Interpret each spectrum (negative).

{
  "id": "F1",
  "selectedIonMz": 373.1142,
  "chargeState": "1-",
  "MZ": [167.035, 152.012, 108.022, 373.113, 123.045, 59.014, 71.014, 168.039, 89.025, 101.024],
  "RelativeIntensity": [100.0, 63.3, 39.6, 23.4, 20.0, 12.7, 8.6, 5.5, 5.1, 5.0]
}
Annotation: C16H21O10-; most likely C16H22O10 as [M-H]-. No structure assigned. Energy setting: 27.5.
Assigned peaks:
m/z 59.014 C2H3O2-
m/z 71.014 C3H3O2-
m/z 89.025 C3H5O3-
m/z 101.024 C4H5O3-
m/z 108.022 C6H4O2-•
m/z 123.045 C7H7O2-
m/z 152.012 C7H4O4-•
m/z 167.035 C8H7O4-
m/z 373.113 precursor

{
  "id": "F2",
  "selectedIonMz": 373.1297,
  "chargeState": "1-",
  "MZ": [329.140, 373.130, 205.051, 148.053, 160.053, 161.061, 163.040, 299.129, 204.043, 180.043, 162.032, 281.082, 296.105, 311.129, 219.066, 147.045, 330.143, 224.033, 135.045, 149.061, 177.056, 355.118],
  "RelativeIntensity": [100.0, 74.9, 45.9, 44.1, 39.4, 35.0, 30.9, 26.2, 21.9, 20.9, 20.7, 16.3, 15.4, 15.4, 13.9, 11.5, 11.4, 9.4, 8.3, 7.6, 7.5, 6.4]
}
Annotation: C20H21O7-; most likely C20H22O7 as [M-H]-. No structure assigned. Energy setting: 27.5.
Possible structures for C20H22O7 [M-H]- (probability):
Nortrachelogenin, COc1cc(CC2COC(=O)C2(O)Cc2ccc(O)c(OC)c2)ccc1O, p=0.15
isohydroxymatairesinol, COc1cc(CC2C(=O)OC(c3ccc(O)c(OC)c3)C2CO)ccc1O, p=0.04
something else, p=0.81
Assigned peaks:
m/z 135.045 C8H7O2-
m/z 147.045 C9H7O2-
m/z 148.053 C9H8O2-•
m/z 149.061 C9H9O2-
m/z 160.053 C10H8O2-•
m/z 161.061 C10H9O2-
m/z 162.032 C9H6O3-•
m/z 163.040 C9H7O3-
m/z 177.056 C10H9O3-
m/z 180.043 C9H8O4-•
m/z 204.043 C11H8O4-•
m/z 205.051 C11H9O4-
m/z 219.066 C12H11O4-
m/z 281.082 C17H13O4- (C3H8O3 lost)
m/z 296.105 C18H16O4-•
m/z 299.129 C18H19O4- (C2H2O3 lost)
m/z 311.129 C19H19O4- (CH2O3 lost)
m/z 329.140 C19H21O5- (CO2 lost)
m/z 355.118 C20H19O6- (H2O lost)
m/z 373.130 precursor

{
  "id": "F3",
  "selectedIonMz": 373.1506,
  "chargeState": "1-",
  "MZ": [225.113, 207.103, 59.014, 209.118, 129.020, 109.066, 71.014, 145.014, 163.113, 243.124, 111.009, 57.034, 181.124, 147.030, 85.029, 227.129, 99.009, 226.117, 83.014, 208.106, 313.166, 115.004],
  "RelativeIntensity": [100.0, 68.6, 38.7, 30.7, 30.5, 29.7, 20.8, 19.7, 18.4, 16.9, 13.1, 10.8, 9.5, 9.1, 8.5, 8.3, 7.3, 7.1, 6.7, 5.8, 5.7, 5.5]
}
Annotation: C17H25O9-; most likely C17H26O9 as [M-H]-. No structure assigned. Energy setting: 27.5.
Assigned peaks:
m/z 57.034 C3H5O-
m/z 59.014 C2H3O2-
m/z 71.014 C3H3O2-
m/z 83.014 C4H3O2-
m/z 85.029 C4H5O2-
m/z 99.009 C4H3O3-
m/z 109.066 C7H9O-
m/z 111.009 C5H3O3-
m/z 115.004 C4H3O4-
m/z 129.020 C5H5O4-
m/z 145.014 C5H5O5-
m/z 147.030 C5H7O5-
m/z 163.113 C11H15O-
m/z 181.124 C11H17O2-
m/z 207.103 C12H15O3-
m/z 209.118 C12H17O3-
m/z 225.113 C12H17O4-
m/z 227.129 C12H19O4-
m/z 243.124 C12H19O5-

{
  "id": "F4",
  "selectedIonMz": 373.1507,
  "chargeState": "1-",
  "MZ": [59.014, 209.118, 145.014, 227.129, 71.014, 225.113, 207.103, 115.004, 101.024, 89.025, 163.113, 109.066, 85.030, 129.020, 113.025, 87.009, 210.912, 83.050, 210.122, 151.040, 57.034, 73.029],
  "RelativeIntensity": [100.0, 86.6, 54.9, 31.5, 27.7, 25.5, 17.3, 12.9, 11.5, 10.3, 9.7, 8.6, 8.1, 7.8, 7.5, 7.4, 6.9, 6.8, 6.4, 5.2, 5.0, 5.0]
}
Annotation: Ion formula C17H25O9-; adduct and structure open. Energy setting: 27.5.
Assigned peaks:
m/z 57.034 C3H5O-
m/z 59.014 C2H3O2-
m/z 71.014 C3H3O2-
m/z 73.029 C3H5O2-
m/z 83.050 C5H7O-
m/z 85.030 C4H5O2-
m/z 87.009 C3H3O3-
m/z 89.025 C3H5O3-
m/z 101.024 C4H5O3-
m/z 109.066 C7H9O-
m/z 113.025 C5H5O3-
m/z 115.004 C4H3O4-
m/z 129.020 C5H5O4-
m/z 145.014 C5H5O5-
m/z 151.040 C8H7O3-
m/z 163.113 C11H15O-
m/z 207.103 C12H15O3-
m/z 209.118 C12H17O3-
m/z 225.113 C12H17O4-
m/z 227.129 C12H19O4-

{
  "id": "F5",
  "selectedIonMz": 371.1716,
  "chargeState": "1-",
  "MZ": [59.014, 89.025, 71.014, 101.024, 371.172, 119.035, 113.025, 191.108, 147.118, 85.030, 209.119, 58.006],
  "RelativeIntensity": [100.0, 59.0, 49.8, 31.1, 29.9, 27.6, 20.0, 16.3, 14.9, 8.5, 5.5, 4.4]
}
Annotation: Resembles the [M-H]- spectrum of Hydroxytyrosol 1-O-glucoside (OCC1OC(OCCc2ccc(O)c(O)c2)C(O)C(O)C1O, m/z 315.1085); the precursor differs by +C4H8. Ion C18H27O8-, neutral C18H28O8. Energy setting: 27.5.
Assigned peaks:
m/z 59.014 C2H3O2-
m/z 71.014 C3H3O2-
m/z 85.030 C4H5O2-
m/z 89.025 C3H5O3-
m/z 101.024 C4H5O3-
m/z 113.025 C5H5O3-
m/z 119.035 C4H7O4-
m/z 191.108 C12H15O2-
m/z 209.119 C12H17O3-
m/z 371.172 precursor

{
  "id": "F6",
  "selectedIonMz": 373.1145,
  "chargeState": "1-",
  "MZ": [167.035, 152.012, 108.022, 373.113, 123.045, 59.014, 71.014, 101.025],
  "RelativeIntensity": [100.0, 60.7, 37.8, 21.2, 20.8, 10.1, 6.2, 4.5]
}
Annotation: C16H21O10-; most likely C16H22O10 as [M-H]-. No structure assigned. Energy setting: 27.5.
Assigned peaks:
m/z 59.014 C2H3O2-
m/z 71.014 C3H3O2-
m/z 101.025 C4H5O3-
m/z 108.022 C6H4O2-•
m/z 123.045 C7H7O2-
m/z 152.012 C7H4O4-•
m/z 167.035 C8H7O4-
m/z 373.113 precursor

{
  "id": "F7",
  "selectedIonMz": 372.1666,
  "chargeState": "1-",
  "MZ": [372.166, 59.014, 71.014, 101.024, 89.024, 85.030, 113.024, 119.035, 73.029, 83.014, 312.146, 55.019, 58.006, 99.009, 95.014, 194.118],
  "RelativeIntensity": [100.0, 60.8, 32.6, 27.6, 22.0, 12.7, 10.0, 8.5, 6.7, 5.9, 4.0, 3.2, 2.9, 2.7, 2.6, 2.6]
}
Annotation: C17H26NO8-; most likely C17H27NO8 as [M-H]-. No structure assigned. Energy setting: 27.5.
Assigned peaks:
m/z 55.019 C3H3O-
m/z 59.014 C2H3O2-
m/z 71.014 C3H3O2-
m/z 73.029 C3H5O2-
m/z 83.014 C4H3O2-
m/z 85.030 C4H5O2-
m/z 89.024 C3H5O3-
m/z 95.014 C5H3O2-
m/z 99.009 C4H3O3-
m/z 101.024 C4H5O3-
m/z 113.024 C5H5O3-
m/z 119.035 C4H7O4-
m/z 194.118 C11H16NO2-
m/z 312.146 C15H22NO6- (C2H4O2 lost)
m/z 372.166 precursor

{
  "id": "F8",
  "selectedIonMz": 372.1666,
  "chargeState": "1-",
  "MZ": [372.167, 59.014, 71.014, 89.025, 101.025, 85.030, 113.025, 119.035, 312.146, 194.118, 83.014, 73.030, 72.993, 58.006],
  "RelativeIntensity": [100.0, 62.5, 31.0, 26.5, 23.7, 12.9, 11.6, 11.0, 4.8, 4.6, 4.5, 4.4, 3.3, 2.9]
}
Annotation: C17H26NO8-; most likely C17H27NO8 as [M-H]-. No structure assigned. Energy setting: 27.5.
Assigned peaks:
m/z 59.014 C2H3O2-
m/z 71.014 C3H3O2-
m/z 72.993 C2HO3-
m/z 73.030 C3H5O2-
m/z 83.014 C4H3O2-
m/z 85.030 C4H5O2-
m/z 89.025 C3H5O3-
m/z 101.025 C4H5O3-
m/z 113.025 C5H5O3-
m/z 119.035 C4H7O4-
m/z 194.118 C11H16NO2-
m/z 312.146 C15H22NO6- (C2H4O2 lost)
m/z 372.167 precursor

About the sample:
Species named by the depositors: Lygodium japonicum
Mass spectrometer: Q Exactive
Dataset: Reference metabolome of Lygodium japonicum, several tissues, redundant spectra removed
